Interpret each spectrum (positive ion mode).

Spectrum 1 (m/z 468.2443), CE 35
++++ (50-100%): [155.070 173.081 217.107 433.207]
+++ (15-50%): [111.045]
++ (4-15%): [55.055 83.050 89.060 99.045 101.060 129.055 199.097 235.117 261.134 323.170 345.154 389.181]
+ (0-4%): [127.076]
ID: Ion C20H38NO11+, likely [M+NH4]+ of C20H34O11; structure open. Likely class: Carboxylic acids and derivatives. Confidence 0.96. tR 1.5 min.
Peak assignments: m/z 55.055 C4H7+; m/z 83.050 C5H7O+; m/z 89.060 C4H9O2+; m/z 99.045 C5H7O2+; m/z 101.060 C5H9O2+; m/z 111.045 C6H7O2+; m/z 129.055 C6H9O3+; m/z 155.070 C8H11O3+; m/z 173.081 C8H13O4+; m/z 199.097 C10H15O4+; m/z 217.107 C10H17O5+; m/z 261.134 C12H21O6+; m/z 389.181 C18H29O9+ loss of C2H9NO2
Candidates for C20H34O11 [M+NH4]+, with the chance of each: O=C(O)CCCCC(=O)OCCOCCOCCOCCOC(=O)CCCCC(=O)O 7%; O=C(CCCCC(=O)OCCOCCOC(=O)CCCCC(=O)OCCO)OCCO (in silico) 5%; none of these 88%

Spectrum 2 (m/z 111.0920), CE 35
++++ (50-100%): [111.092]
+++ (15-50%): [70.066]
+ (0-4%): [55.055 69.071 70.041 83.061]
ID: The ion is C6H11N2+. Confidence 1.00. tR 1.5 min.
Peak assignments: m/z 55.055 C4H7+ loss of C2H4N2; m/z 69.071 C5H9+ loss of CH2N2; m/z 70.066 C4H8N+ loss of C2H3N; m/z 83.061 C4H7N2+ loss of C2H4; m/z 111.092 C6H11N2+ (precursor)

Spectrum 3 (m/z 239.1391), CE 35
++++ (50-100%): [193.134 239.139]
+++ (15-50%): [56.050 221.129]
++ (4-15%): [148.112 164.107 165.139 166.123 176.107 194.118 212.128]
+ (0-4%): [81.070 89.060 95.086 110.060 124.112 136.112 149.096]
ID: The ion is C12H19N2O3+. Confidence 0.98. tR 1.6 min.
Peak assignments: m/z 56.050 C3H6N+; m/z 110.060 C6H8NO+; m/z 148.112 C10H14N+ loss of C2H5NO3; m/z 164.107 C10H14NO+ loss of C2H5NO2; m/z 165.139 C10H17N2+ loss of C2H2O3; m/z 166.123 C10H16NO+ loss of C2H3NO2; m/z 176.107 C11H14NO+ loss of CH5NO2; m/z 193.134 C11H17N2O+ loss of CH2O2; m/z 194.118 C11H16NO2+ loss of CH3NO; m/z 212.128 C11H18NO3+ loss of HCN; m/z 221.129 C12H17N2O2+ loss of H2O; m/z 239.139 C12H19N2O3+ (precursor)
Candidates for C12H18N2O3 [M+H]+, with the chance of each: O=C(O)C1C2CNCC(C2)C2CCCC(=O)N21 4%; 2-amino-6-(2-formyl-5-methylpyrrol-1-yl)hexanoic acid, Cc1ccc(C=O)n1CCCCC(N)C(=O)O (in silico) 4%; O=C(O)C1CC2(CN1)CC1(CCCC1)NC2=O 3%; none of these 89%

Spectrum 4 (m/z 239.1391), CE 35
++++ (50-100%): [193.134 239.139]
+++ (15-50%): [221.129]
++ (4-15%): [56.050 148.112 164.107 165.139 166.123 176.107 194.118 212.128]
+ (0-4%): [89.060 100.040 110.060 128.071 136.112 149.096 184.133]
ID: The ion is C12H19N2O3+. Confidence 0.98. tR 1.4 min.
Peak assignments: m/z 56.050 C3H6N+; m/z 110.060 C6H8NO+; m/z 148.112 C10H14N+ loss of C2H5NO3; m/z 149.096 C10H13O+ loss of C2H6N2O2; m/z 164.107 C10H14NO+ loss of C2H5NO2; m/z 165.139 C10H17N2+ loss of C2H2O3; m/z 166.123 C10H16NO+ loss of C2H3NO2; m/z 176.107 C11H14NO+ loss of CH5NO2; m/z 193.134 C11H17N2O+ loss of CH2O2; m/z 194.118 C11H16NO2+ loss of CH3NO; m/z 212.128 C11H18NO3+ loss of HCN; m/z 221.129 C12H17N2O2+ loss of H2O; m/z 239.139 C12H19N2O3+ (precursor)

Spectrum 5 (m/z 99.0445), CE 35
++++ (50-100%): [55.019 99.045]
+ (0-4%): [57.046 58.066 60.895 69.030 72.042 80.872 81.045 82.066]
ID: No confident match or formula. tR 1.5 min.

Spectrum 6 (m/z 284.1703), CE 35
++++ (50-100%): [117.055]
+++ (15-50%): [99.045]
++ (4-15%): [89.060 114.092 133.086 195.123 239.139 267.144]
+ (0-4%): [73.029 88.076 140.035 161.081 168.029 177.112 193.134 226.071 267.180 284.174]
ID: The ion is C11H26NO7+. Confidence 1.00. tR 1.8 min.
Peak assignments: m/z 89.060 C4H9O2+; m/z 99.045 C5H7O2+; m/z 117.055 C5H9O3+; m/z 133.086 C6H13O3+; m/z 195.123 C8H19O5+ loss of C3H7NO2; m/z 267.144 C11H23O7+ loss of NH3; m/z 284.174 C11H26NO7+ (precursor)

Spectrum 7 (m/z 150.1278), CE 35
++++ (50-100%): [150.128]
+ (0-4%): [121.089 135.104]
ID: The ion is C10H16N+. Confidence 1.00. tR 1.6 min.
Peak assignments: m/z 121.089 C8H11N+•; m/z 135.104 C9H13N+•; m/z 150.128 C10H16N+ (precursor)

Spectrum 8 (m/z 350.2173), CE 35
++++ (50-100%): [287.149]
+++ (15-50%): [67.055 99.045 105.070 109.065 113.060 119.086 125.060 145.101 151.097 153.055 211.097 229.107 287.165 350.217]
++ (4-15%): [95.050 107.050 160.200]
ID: Formula only (level 4): C16H28O7, [M+NH4]+. tR 1.6 min.
Peak assignments: m/z 67.055 C5H7+; m/z 95.050 C6H7O+; m/z 99.045 C5H7O2+; m/z 105.070 C8H9+; m/z 107.050 C7H7O+; m/z 109.065 C7H9O+; m/z 113.060 C6H9O2+; m/z 119.086 C9H11+; m/z 125.060 C7H9O2+; m/z 145.101 C11H13+; m/z 151.097 C6H15O4+; m/z 153.055 C8H9O3+; m/z 287.149 C14H23O6+ loss of C2H9NO; m/z 350.217 C16H32NO7+ (precursor)

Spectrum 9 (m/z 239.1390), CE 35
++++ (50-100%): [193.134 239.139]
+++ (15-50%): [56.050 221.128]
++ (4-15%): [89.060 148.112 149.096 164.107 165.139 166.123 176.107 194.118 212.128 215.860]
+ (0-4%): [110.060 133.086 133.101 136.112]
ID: The ion is C12H19N2O3+. Likely class: Carboxylic acids and derivatives. Confidence 0.98. tR 1.8 min.
Peak assignments: m/z 56.050 C3H6N+; m/z 148.112 C10H14N+ loss of C2H5NO3; m/z 149.096 C10H13O+ loss of C2H6N2O2; m/z 164.107 C10H14NO+ loss of C2H5NO2; m/z 165.139 C10H17N2+ loss of C2H2O3; m/z 166.123 C10H16NO+ loss of C2H3NO2; m/z 176.107 C11H14NO+ loss of CH5NO2; m/z 193.134 C11H17N2O+ loss of CH2O2; m/z 194.118 C11H16NO2+ loss of CH3NO; m/z 212.128 C11H18NO3+ loss of HCN; m/z 221.128 C12H17N2O2+ loss of H2O; m/z 239.139 C12H19N2O3+ (precursor)
Candidates for C12H18N2O3 [M+H]+, with the chance of each: O=C(O)C1C2CNCC(C2)C2CCCC(=O)N21 4%; 2-amino-6-(2-formyl-5-methylpyrrol-1-yl)hexanoic acid, Cc1ccc(C=O)n1CCCCC(N)C(=O)O (in silico) 4%; O=C(O)C1CC2(CN1)CC1(CCCC1)NC2=O 3%; none of these 89%

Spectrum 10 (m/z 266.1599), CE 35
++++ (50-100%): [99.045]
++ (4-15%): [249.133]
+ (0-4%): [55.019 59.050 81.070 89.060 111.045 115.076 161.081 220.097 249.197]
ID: The ion is C11H24NO6+. Confidence 0.99. tR 1.5 min.
Peak assignments: m/z 99.045 C5H7O2+; m/z 249.133 C11H21O6+ loss of NH3

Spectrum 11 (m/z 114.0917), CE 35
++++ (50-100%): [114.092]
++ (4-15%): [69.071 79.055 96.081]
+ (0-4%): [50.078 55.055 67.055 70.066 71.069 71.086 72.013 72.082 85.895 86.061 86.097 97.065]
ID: The ion is C6H12NO+. Confidence 0.99. tR 1.5 min.
Peak assignments: m/z 55.055 C4H7+ loss of C2H5NO; m/z 67.055 C5H7+ loss of CH5NO; m/z 69.071 C5H9+ loss of CH3NO; m/z 70.066 C4H8N+ loss of C2H4O; m/z 71.086 C5H11+ loss of HNCO; m/z 72.082 C4H10N+ loss of C2H2O; m/z 79.055 C6H7+ loss of H2O + NH3; m/z 86.061 C4H8NO+ loss of C2H4; m/z 86.097 C5H12N+ loss of CO; m/z 96.081 C6H10N+ loss of H2O; m/z 97.065 C6H9O+ loss of NH3; m/z 114.092 C6H12NO+ (precursor)

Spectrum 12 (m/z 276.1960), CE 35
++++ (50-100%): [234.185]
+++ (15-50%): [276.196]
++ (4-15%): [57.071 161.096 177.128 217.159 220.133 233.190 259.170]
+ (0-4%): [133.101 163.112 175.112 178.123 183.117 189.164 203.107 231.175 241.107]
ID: The ion is C17H26NO2+. Confidence 0.93. tR 1.8 min.
Peak assignments: m/z 57.071 C4H9+; m/z 161.096 C11H13O+; m/z 177.128 C12H17O+ loss of C5H9NO; m/z 217.159 C15H21O+ loss of C2H5NO; m/z 220.133 C13H18NO2+ loss of C4H8; m/z 233.190 C16H25O+ loss of HNCO; m/z 234.185 C15H24NO+ loss of C2H2O; m/z 259.170 C17H23O2+ loss of NH3; m/z 276.196 C17H26NO2+ (precursor)
Candidates for C17H25NO2 [M+H]+, with the chance of each: CC(C)(C)c1cc(C2CC(=O)N2)cc(C(C)(C)C)c1O (in silico) 10%; 3-(3,5-ditert-butyl-2-hydroxyphenyl)prop-2-enamide, CC(C)(C)c1cc(C=CC(N)=O)c(O)c(C(C)(C)C)c1 3%; none of these 87%

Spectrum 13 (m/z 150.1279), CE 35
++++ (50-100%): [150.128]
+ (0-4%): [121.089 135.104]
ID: The ion is C10H16N+. Confidence 1.00. tR 1.8 min.
Peak assignments: m/z 121.089 C8H11N+•; m/z 135.104 C9H13N+•; m/z 150.128 C10H16N+ (precursor)

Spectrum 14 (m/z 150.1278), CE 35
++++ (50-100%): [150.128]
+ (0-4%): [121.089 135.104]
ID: The ion is C10H16N+. Confidence 1.00. tR 1.4 min.
Peak assignments: m/z 121.089 C8H11N+•; m/z 135.104 C9H13N+•; m/z 150.128 C10H16N+ (precursor)

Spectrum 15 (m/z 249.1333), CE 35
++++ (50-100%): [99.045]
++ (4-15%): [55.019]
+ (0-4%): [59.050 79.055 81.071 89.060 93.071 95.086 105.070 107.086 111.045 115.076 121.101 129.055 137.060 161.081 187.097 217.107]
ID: Ion C11H21O6+, likely [M+H]+ of C11H20O6; structure open. Confidence 0.98. tR 1.5 min.
Peak assignments: m/z 55.019 C3H3O+; m/z 99.045 C5H7O2+
Candidates for C11H20O6 [M+H]+, with the chance of each: 2-[2-[2-(2-hydroxyethoxy)ethoxy]ethoxy]ethyl prop-2-enoate, C=CC(=O)OCCOCCOCCOCCO 49%; C=CC(=O)OCCOC(C)C(CO)(CO)CO 7%; none of these 44%

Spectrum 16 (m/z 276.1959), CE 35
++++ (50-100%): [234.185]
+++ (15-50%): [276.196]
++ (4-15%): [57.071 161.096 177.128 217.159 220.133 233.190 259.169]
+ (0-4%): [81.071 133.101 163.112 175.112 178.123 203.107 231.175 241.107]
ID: The ion is C17H26NO2+. Confidence 0.93. tR 1.6 min.
Peak assignments: m/z 57.071 C4H9+; m/z 161.096 C11H13O+; m/z 177.128 C12H17O+ loss of C5H9NO; m/z 217.159 C15H21O+ loss of C2H5NO; m/z 220.133 C13H18NO2+ loss of C4H8; m/z 233.190 C16H25O+ loss of HNCO; m/z 234.185 C15H24NO+ loss of C2H2O; m/z 259.169 C17H23O2+ loss of NH3; m/z 276.196 C17H26NO2+ (precursor)
Candidates for C17H25NO2 [M+H]+, with the chance of each: CC(C)(C)c1cc(C2CC(=O)N2)cc(C(C)(C)C)c1O (in silico) 10%; 3-(3,5-ditert-butyl-2-hydroxyphenyl)prop-2-enamide, CC(C)(C)c1cc(C=CC(N)=O)c(O)c(C(C)(C)C)c1 3%; none of these 87%

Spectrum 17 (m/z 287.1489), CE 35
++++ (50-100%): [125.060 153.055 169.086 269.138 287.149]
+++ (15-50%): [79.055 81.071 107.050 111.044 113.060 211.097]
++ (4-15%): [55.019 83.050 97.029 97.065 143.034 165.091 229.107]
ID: The ion is C14H23O6+. Possibly formed in the source. Confidence 0.98. tR 1.8 min.
Peak assignments: m/z 55.019 C3H3O+; m/z 79.055 C6H7+; m/z 81.071 C6H9+; m/z 83.050 C5H7O+; m/z 97.029 C5H5O2+; m/z 97.065 C6H9O+; m/z 107.050 C7H7O+; m/z 111.044 C6H7O2+; m/z 113.060 C6H9O2+; m/z 125.060 C7H9O2+; m/z 143.034 C6H7O4+; m/z 153.055 C8H9O3+; m/z 165.091 C10H13O2+; m/z 169.086 C9H13O3+; m/z 211.097 C11H15O4+ loss of C3H8O2; m/z 229.107 C11H17O5+ loss of C3H6O; m/z 269.138 C14H21O5+ loss of H2O; m/z 287.149 C14H23O6+ (precursor)

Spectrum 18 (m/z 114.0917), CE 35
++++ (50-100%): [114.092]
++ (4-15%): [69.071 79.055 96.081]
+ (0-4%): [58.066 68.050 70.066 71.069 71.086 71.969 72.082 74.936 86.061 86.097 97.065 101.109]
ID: The ion is C6H12NO+. Confidence 1.00. tR 1.7 min.
Peak assignments: m/z 58.066 C3H8N+ loss of C3H4O; m/z 68.050 C4H6N+ loss of C2H6O; m/z 69.071 C5H9+ loss of CH3NO; m/z 70.066 C4H8N+ loss of C2H4O; m/z 71.086 C5H11+ loss of HNCO; m/z 72.082 C4H10N+ loss of C2H2O; m/z 79.055 C6H7+ loss of H2O + NH3; m/z 86.061 C4H8NO+ loss of C2H4; m/z 86.097 C5H12N+ loss of CO; m/z 96.081 C6H10N+ loss of H2O; m/z 97.065 C6H9O+ loss of NH3; m/z 114.092 C6H12NO+ (precursor)

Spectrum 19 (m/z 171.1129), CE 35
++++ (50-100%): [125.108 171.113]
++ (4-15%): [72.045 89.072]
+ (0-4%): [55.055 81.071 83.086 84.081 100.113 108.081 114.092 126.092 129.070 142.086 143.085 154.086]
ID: Ion C8H15N2O2+, likely [M+H]+ of C8H14N2O2; structure open. Likely class: Carboxylic acids and derivatives. Confidence 0.85. tR 1.7 min.
Peak assignments: m/z 72.045 C3H6NO+ loss of C5H9NO; m/z 89.072 C3H9N2O+ loss of C5H6O; m/z 125.108 C7H13N2+ loss of CH2O2; m/z 171.113 C8H15N2O2+ (precursor)

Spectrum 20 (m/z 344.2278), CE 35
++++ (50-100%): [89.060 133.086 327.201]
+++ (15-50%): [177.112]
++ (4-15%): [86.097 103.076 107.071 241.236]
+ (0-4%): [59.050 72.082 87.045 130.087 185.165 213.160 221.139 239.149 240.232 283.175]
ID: [M+NH4]+ of C14H30O8: heptaethylene glycol, OCCOCCOCCOCCOCCOCCOCCO. Likely class: Organooxygen compounds. Confidence 0.94. tR 1.8 min.
Peak assignments: m/z 89.060 C4H9O2+ (*CCOCCO); m/z 103.076 C5H11O2+; m/z 107.071 C4H11O3+ (*OCCOCCO); m/z 133.086 C6H13O3+ (*CCOCCOCCO); m/z 177.112 C8H17O4+ (*CCOCCOCCOCCO); m/z 327.201 C14H31O8+ loss of NH3
Candidates for C14H30O8 [M+NH4]+, with the chance of each: heptaethylene glycol, OCCOCCOCCOCCOCCOCCOCCO 94%; none of these 6%

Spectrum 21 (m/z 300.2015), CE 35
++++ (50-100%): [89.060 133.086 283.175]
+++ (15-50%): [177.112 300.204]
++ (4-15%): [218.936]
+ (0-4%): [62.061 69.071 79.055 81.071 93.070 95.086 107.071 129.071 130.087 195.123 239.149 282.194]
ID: [M+NH4]+ of C12H26O7: Hexaethylene glycol, OCCOCCOCCOCCOCCOCCO. Likely class: Organooxygen compounds. Confidence 0.92. tR 1.9 min.
Peak assignments: m/z 89.060 C4H9O2+ (*CCOCCO); m/z 133.086 C6H13O3+ (*CCOCCOCCO); m/z 283.175 C12H27O7+ loss of NH3; m/z 300.204 C12H30NO7+ (precursor)
Candidates for C12H26O7 [M+NH4]+, with the chance of each: Hexaethylene glycol, OCCOCCOCCOCCOCCOCCO 92%; none of these 8%

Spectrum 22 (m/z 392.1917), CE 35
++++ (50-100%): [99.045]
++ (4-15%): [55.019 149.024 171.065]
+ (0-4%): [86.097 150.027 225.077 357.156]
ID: Ion C17H30NO9+, likely [M+NH4]+ of C17H26O9; structure open. Likely class: Carboxylic acids and derivatives. Confidence 0.95. tR 1.8 min.
Peak assignments: m/z 55.019 C3H3O+; m/z 99.045 C5H7O2+; m/z 149.024 C8H5O3+; m/z 171.065 C8H11O4+
Candidates for C17H26O9 [M+NH4]+, with the chance of each: C=CC(=O)OCCOCCOCCOCCOC(=O)CCOC(=O)C=C (in silico) 17%; none of these 83%

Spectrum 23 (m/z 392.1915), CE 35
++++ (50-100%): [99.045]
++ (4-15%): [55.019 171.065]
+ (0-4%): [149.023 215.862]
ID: Ion C17H30NO9+, likely [M+NH4]+ of C17H26O9; structure open. Likely class: Carboxylic acids and derivatives. Confidence 0.95. tR 1.6 min.
Peak assignments: m/z 55.019 C3H3O+; m/z 99.045 C5H7O2+; m/z 171.065 C8H11O4+
Candidates for C17H26O9 [M+NH4]+, with the chance of each: C=CC(=O)OCCOCCOCCOCCOC(=O)CCOC(=O)C=C (in silico) 17%; none of these 83%

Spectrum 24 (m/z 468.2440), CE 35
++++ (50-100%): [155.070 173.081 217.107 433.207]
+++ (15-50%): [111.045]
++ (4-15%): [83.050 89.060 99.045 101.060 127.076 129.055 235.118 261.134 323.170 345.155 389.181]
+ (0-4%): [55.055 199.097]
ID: Ion C20H38NO11+, likely [M+NH4]+ of C20H34O11; structure open. Likely class: Carboxylic acids and derivatives. Confidence 0.96. tR 1.9 min.
Peak assignments: m/z 83.050 C5H7O+; m/z 89.060 C4H9O2+; m/z 99.045 C5H7O2+; m/z 101.060 C5H9O2+; m/z 111.045 C6H7O2+; m/z 127.076 C7H11O2+; m/z 129.055 C6H9O3+; m/z 155.070 C8H11O3+; m/z 173.081 C8H13O4+; m/z 217.107 C10H17O5+; m/z 235.118 C10H19O6+; m/z 261.134 C12H21O6+; m/z 389.181 C18H29O9+ loss of C2H9NO2; m/z 433.207 C20H33O10+ loss of H2O + NH3
Candidates for C20H34O11 [M+NH4]+, with the chance of each: O=C(O)CCCCC(=O)OCCOCCOCCOCCOC(=O)CCCCC(=O)O 7%; O=C(CCCCC(=O)OCCOCCOC(=O)CCCCC(=O)OCCO)OCCO (in silico) 5%; none of these 88%

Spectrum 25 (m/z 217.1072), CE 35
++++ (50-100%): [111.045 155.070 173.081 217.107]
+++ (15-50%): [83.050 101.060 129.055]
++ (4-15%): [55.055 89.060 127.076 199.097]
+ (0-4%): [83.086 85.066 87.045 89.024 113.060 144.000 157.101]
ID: The ion is C10H17O5+. Confidence 0.99. tR 1.5 min.
Peak assignments: m/z 55.055 C4H7+; m/z 83.050 C5H7O+; m/z 89.060 C4H9O2+; m/z 101.060 C5H9O2+; m/z 111.045 C6H7O2+; m/z 127.076 C7H11O2+ loss of C3H6O3; m/z 129.055 C6H9O3+ loss of C4H8O2; m/z 155.070 C8H11O3+ loss of C2H6O2; m/z 173.081 C8H13O4+ loss of C2H4O; m/z 199.097 C10H15O4+ loss of H2O; m/z 217.107 C10H17O5+ (precursor)

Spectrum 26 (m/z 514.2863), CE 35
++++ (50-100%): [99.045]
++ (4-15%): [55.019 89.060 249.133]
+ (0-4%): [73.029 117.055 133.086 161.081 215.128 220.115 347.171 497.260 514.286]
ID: Ion C22H44NO12+, likely [M+NH4]+ of C22H40O12; structure open. Confidence 0.95. tR 1.7 min.
Peak assignments: m/z 55.019 C3H3O+; m/z 89.060 C4H9O2+; m/z 99.045 C5H7O2+; m/z 249.133 C11H21O6+; m/z 514.286 C22H44NO12+ (precursor)
Candidates for C22H40O12 [M+NH4]+, with the chance of each: C=CC(=O)OCCOCCOCCOCCOCCOCCOCCOCCOCCC(=O)O 6%; O=C1CCOCCOCCOCCOCCOC(=O)CCOCCOCCOCCOCCO1 (in silico) 5%; none of these 89%

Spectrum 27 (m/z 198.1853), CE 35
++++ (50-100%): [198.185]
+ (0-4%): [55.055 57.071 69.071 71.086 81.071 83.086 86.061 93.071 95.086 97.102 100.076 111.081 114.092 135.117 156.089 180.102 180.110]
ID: The ion is C12H24NO+. Likely class: Piperidines. Confidence 1.00. tR 1.7 min.
Peak assignments: m/z 55.055 C4H7+; m/z 57.071 C4H9+; m/z 69.071 C5H9+; m/z 71.086 C5H11+; m/z 81.071 C6H9+; m/z 83.086 C6H11+; m/z 86.061 C4H8NO+; m/z 93.071 C7H9+; m/z 95.086 C7H11+; m/z 97.102 C7H13+; m/z 100.076 C5H10NO+ loss of C7H14; m/z 111.081 C7H11O+ loss of C5H13N; m/z 114.092 C6H12NO+ loss of C6H12; m/z 135.117 C10H15+ loss of C2H9NO; m/z 198.185 C12H24NO+ (precursor)
Candidates, with the chance of each: Azacyclotridecan-2-one, O=C1CCCCCCCCCCCN1 as [M+H]+ 6%; 12-Aminododecanoic acid, NCCCCCCCCCCCC(=O)O as [M+H-H2O]+ 4%; none of these 90%

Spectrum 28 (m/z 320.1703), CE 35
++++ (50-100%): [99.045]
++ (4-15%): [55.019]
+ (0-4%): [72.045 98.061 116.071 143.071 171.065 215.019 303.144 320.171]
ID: The ion is C14H26NO7+. Confidence 0.99. tR 1.9 min.
Peak assignments: m/z 55.019 C3H3O+; m/z 99.045 C5H7O2+; m/z 320.171 C14H26NO7+ (precursor)

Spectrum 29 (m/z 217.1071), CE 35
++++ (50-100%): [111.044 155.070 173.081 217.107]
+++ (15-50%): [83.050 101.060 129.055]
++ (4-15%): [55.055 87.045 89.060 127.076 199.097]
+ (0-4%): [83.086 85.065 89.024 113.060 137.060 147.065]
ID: The ion is C10H17O5+. Confidence 0.99. tR 1.9 min.
Peak assignments: m/z 55.055 C4H7+; m/z 83.050 C5H7O+; m/z 87.045 C4H7O2+; m/z 89.060 C4H9O2+; m/z 101.060 C5H9O2+; m/z 111.044 C6H7O2+; m/z 127.076 C7H11O2+ loss of C3H6O3; m/z 129.055 C6H9O3+ loss of C4H8O2; m/z 155.070 C8H11O3+ loss of C2H6O2; m/z 173.081 C8H13O4+ loss of C2H4O; m/z 199.097 C10H15O4+ loss of H2O; m/z 217.107 C10H17O5+ (precursor)

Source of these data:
Mass spectrometer: Q Exactive
Method: HILIC positive mode DDA
Run type: pooled QC
This injection: material: Marine particulate matter; chromatography: HILIC; SeQuant ZIC- pHILIC (150 x 2.1mm,5um)
Dataset: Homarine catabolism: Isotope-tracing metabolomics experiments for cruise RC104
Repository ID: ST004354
